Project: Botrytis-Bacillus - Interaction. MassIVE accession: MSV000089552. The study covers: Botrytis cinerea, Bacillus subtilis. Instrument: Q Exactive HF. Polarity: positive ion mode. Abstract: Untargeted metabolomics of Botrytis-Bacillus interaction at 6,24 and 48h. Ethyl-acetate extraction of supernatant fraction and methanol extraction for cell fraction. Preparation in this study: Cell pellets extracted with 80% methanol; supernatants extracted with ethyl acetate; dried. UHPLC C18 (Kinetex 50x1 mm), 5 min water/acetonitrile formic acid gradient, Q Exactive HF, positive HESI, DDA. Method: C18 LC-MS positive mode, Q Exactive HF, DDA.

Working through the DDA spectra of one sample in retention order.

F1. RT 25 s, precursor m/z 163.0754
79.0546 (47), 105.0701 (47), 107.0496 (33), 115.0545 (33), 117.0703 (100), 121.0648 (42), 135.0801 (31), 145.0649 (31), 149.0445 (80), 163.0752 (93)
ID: Composition C10H11O2+; not identified further. Likely class: Fatty Acyls. Possibly formed in the source. Confidence 1.00.
Annotated peaks: 163.0752: C10H11O2+ precursor | 145.0649: C10H9O+ (loss of H2O) | 135.0801: C9H11O+ (loss of CO) | 121.0648: C8H9O+ (loss of C2H2O) | 117.0703: C9H9+ (loss of CH2O2) | 115.0545: C9H7+ (loss of CH4O2) | 107.0496: C7H7O+ (loss of C3H4O) | 105.0701: C8H9+ (loss of C2H2O2) | 79.0546: C6H7+ (loss of C4H4O2)

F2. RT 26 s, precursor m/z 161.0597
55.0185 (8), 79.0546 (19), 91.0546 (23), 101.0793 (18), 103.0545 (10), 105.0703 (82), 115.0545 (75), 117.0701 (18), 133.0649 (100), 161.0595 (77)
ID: Composition C10H9O2+; not identified further. Confidence 1.00.
Annotated peaks: 161.0595: C10H9O2+ precursor | 133.0649: C9H9O+ (loss of CO) | 117.0701: C9H9+ (loss of CO2) | 115.0545: C9H7+ (loss of CH2O2) | 105.0703: C8H9+ (loss of C2O2) | 103.0545: C8H7+ (loss of C2H2O2) | 91.0546: C7H7+ (loss of C3H2O2) | 79.0546: C6H7+ (loss of C4H2O2) | 55.0185: C3H3O+

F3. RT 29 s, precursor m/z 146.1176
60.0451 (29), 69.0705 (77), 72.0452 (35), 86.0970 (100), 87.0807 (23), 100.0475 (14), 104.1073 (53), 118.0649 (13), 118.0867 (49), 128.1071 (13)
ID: Composition C7H16NO2+; not identified further. Confidence 1.00.
Annotated peaks: 128.1071: C7H14NO+ (loss of H2O) | 118.0867: C5H12NO2+ (loss of C2H4) | 104.1073: C5H14NO+ (loss of C2H2O) | 87.0807: C5H11O+ (loss of C2H5NO) | 86.0970: C5H12N+ (loss of C2H4O2) | 72.0452: C3H6NO+ (loss of C4H10O) | 69.0705: C5H9+ (loss of C2H7NO2) | 60.0451: C2H6NO+ (loss of C5H10O)

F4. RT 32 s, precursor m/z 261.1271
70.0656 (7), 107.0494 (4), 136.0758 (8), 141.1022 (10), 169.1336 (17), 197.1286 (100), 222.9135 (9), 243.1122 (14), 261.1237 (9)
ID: C11H21N2O3S+; most likely C11H20N2O3S as [M+H]+. No structure assigned. Likely class: Carboxylic acids and derivatives. Confidence 0.95.
Annotated peaks: 197.1286: C10H17N2O2+ (loss of CH4OS) | 169.1336: C9H17N2O+ (loss of C2H4O2S) | 141.1022: C7H13N2O+ | 136.0758: C8H10NO+ | 107.0494: C7H7O+ | 70.0656: C4H8N+

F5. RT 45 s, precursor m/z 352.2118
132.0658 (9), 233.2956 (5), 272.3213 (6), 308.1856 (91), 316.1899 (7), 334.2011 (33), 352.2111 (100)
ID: Composition C19H30NO5+; not identified further. Likely class: Prenol lipids. Confidence 0.99.
Annotated peaks: 352.2111: C19H30NO5+ precursor | 334.2011: C19H28NO4+ (loss of H2O) | 308.1856: C17H26NO4+ (loss of C2H4O) | 132.0658: C5H10NO3+
